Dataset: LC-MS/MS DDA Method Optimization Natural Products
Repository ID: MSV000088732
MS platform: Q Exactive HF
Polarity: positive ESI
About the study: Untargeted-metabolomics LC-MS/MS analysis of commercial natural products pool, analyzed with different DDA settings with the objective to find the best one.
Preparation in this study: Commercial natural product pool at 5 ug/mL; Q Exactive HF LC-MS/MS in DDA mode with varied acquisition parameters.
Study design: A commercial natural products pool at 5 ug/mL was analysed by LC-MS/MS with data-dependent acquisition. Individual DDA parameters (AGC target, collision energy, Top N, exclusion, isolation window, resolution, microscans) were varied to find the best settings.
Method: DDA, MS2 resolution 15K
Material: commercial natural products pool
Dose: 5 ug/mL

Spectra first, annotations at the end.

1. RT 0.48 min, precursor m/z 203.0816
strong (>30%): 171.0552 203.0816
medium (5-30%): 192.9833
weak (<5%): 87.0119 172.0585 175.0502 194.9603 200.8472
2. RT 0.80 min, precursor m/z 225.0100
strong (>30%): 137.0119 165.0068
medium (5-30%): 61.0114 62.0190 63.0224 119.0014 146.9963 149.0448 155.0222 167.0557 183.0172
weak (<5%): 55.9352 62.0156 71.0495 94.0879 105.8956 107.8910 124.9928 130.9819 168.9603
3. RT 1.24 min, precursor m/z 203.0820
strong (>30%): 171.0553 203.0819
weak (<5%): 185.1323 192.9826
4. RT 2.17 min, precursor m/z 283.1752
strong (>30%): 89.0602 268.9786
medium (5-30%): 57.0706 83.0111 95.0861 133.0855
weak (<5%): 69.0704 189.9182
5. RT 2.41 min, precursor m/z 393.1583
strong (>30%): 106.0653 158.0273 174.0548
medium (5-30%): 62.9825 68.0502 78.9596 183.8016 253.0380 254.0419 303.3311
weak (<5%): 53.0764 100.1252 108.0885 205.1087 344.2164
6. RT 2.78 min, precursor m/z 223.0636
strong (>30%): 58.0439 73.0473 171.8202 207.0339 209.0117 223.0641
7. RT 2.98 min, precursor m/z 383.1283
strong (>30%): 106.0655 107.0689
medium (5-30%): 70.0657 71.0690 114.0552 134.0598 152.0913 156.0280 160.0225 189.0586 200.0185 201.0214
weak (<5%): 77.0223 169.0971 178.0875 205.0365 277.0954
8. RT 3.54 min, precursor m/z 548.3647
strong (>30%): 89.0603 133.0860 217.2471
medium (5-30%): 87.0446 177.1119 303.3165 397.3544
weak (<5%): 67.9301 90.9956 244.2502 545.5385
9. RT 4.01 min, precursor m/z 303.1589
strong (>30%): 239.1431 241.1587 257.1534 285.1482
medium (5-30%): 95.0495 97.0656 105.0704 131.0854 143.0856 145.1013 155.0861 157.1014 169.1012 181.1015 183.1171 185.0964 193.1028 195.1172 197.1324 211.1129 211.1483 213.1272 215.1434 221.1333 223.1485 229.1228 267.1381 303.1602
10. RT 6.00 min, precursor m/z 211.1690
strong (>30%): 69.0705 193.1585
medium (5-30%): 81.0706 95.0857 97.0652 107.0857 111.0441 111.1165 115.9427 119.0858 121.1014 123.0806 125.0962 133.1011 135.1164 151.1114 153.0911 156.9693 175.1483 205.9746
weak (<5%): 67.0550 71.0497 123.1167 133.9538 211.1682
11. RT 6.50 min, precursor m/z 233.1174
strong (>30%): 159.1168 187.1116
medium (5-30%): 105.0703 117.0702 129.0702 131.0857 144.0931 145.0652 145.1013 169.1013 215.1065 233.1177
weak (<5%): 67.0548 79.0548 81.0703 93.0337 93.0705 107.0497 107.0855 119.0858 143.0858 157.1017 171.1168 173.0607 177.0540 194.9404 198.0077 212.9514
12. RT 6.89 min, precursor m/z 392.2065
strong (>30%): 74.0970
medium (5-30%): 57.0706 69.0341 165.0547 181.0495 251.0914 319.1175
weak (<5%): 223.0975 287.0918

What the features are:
1 (203.0816): Ion formula C11H11N2O2+; adduct and structure open. (p = 0.99).
Annotated peaks: 203.0816 C11H11N2O2+ (precursor) | 171.0552 C10H7N2O+ (loss of CH4O)
2 (225.0100): Ion formula probably C7H10KN2O2S+.
Annotated peaks: 165.0068 C5H6KN2O2+ (loss of C2H4S) | 155.0222 C4H8KN2O2+ (loss of C3H2S) | 146.9963 C5H4KN2O+ (loss of C2H6OS) | 137.0119 C4H6KN2O+ (loss of C3H4OS) | 119.0014 C4H4KN2+ | 71.0495 C4H7O+ | 61.0114 C2H5S+
3 (203.0820): Ion formula C11H11N2O2+; adduct and structure open.
Annotated peaks: 203.0819 C11H11N2O2+ (precursor) | 171.0553 C10H7N2O+ (loss of CH4O)
4 (283.1752): [M+H]+ of C12H26O7: Hexaethylene glycol, OCCOCCOCCOCCOCCOCCO. Likely class: Organooxygen compounds.
Possible structures for C12H26O7 [M+H]+ (probability): Hexaethylene glycol, OCCOCCOCCOCCOCCOCCO (90%) | not listed (10%)
Annotated peaks: 133.0855 C6H13O3+ (piece *CCOCCOCCO) | 95.0861 C7H11+ | 89.0602 C4H9O2+ (piece *CCOCCO) | 69.0704 C5H9+ | 57.0706 C4H9+
5 (393.1583): No confident match or formula.
6 (223.0636): Unassigned.
7 (383.1283): C16H21FN4O4P+ fits the precursor and fragments; [M+H]+ of C16H20FN4O4P. Structure not assigned.
Annotated peaks: 134.0598 C8H8NO+ | 70.0657 C4H8N+
8 (548.3647): Likely formula C24H50O12 ([M+NH4]+, ion C24H54NO12+). Likely class: Organooxygen compounds. (p = 0.90).
Possible structures for C24H50O12 [M+NH4]+ (probability): CCOCCOCCOCCOCCOCCOCCOCCOCCOCCOCCOCCO (in silico) (13%) | not listed (87%)
Annotated peaks: 177.1119 C8H17O4+ | 133.0860 C6H13O3+ | 89.0603 C4H9O2+ | 87.0446 C4H7O2+
9 (303.1589): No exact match. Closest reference: 11a-Hydroxy-4,4,9-trimethyl-9-vinyl-1,2,3,4,9,10,11,11a-octahydrodibenzo[c,e]oxepine-5,7-dione, C=CC1(C)C=C2C(=O)OC(=O)C3=C(CCCC3(C)C)C2(O)CC1 ([M+H]+ 317.1747), shifted by -14.0157 (-CH2). That gives C18H22O4 ([M+H]+). The scaffold is a hypothesis.
Annotated peaks: 303.1602 C18H23O4+ (precursor) | 285.1482 C18H21O3+ (loss of H2O) | 267.1381 C18H19O2+ (loss of 2 H2O) | 257.1534 C17H21O2+ (loss of CH2O2) | 241.1587 C17H21O+ (loss of CH2O3) | 239.1431 C17H19O+ (loss of CH2O2 + H2O) | 223.1485 C17H19+ (loss of CH4O4) | 221.1333 C17H17+ (loss of CH6O4) | 213.1272 C15H17O+ (loss of C3H6O3) | 211.1483 C16H19+ (loss of C2H4O4) | 211.1129 C15H15O+ (loss of C3H8O3) | 197.1324 C15H17+ | 195.1172 C15H15+ | 185.0964 C13H13O+ | 183.1171 C14H15+ | 181.1015 C14H13+ | 169.1012 C13H13+ | 157.1014 C12H13+ | 155.0861 C12H11+ | 145.1013 C11H13+ | 143.0856 C11H11+ | 131.0854 C10H11+ | 105.0704 C8H9+
10 (211.1690): Likely formula C13H22O2 ([M+H]+, ion C13H23O2+). (p = 0.97).
Possible structures for C13H22O2 [M+H]+ (probability): Neryl propionate, CCC(=O)OCC=C(C)CCC=C(C)C (10%) | not listed (90%)
Annotated peaks: 211.1682 C13H23O2+ (precursor) | 193.1585 C13H21O+ (loss of H2O) | 175.1483 C13H19+ (loss of 2 H2O) | 153.0911 C9H13O2+ (loss of C4H10) | 151.1114 C10H15O+ (loss of C3H8O) | 135.1164 C10H15+ (loss of C3H8O2) | 133.1011 C10H13+ (loss of C3H10O2) | 125.0962 C8H13O+ (loss of C5H10O) | 123.1167 C9H15+ (loss of C4H8O2) | 123.0806 C8H11O+ (loss of C5H12O) | 121.1014 C9H13+ (loss of C4H10O2) | 111.1165 C8H15+ | 111.0441 C6H7O2+ | 107.0857 C8H11+ | 97.0652 C6H9O+ | 95.0857 C7H11+ | 81.0706 C6H9+ | 69.0705 C5H9+ | 67.0550 C5H7+
11 (233.1174): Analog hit: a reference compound | CC(C(=O)O)=C1C=CC2(C)CCC(=O)C(C)C2C1=O | [M+H]+ | delta -30.0106 | -CH2O. Likely C14H16O3, observed as [M+H]+. The scaffold is a hypothesis.
Annotated peaks: 233.1177 C14H17O3+ (precursor) | 215.1065 C14H15O2+ (loss of H2O) | 187.1116 C13H15O+ (loss of CH2O2) | 171.1168 C13H15+ (loss of CH2O3) | 169.1013 C13H13+ (loss of CH2O2 + H2O) | 159.1168 C12H15+ (loss of C2H2O3) | 145.1013 C11H13+ (loss of C3H4O3) | 145.0652 C10H9O+ (loss of C4H8O2) | 143.0858 C11H11+ (loss of C3H6O3) | 131.0857 C10H11+ | 129.0702 C10H9+ | 119.0858 C9H11+ | 117.0702 C9H9+ | 105.0703 C8H9+ | 67.0548 C5H7+
12 (392.2065): Formula only (level 4): ion C21H30NO6+; adduct uncertain.
Annotated peaks: 319.1175 C17H19O6+ (loss of C4H11N) | 251.0914 C13H15O5+ | 181.0495 C9H9O4+ | 165.0547 C9H9O3+ | 69.0341 C4H5O+ | 57.0706 C4H9+
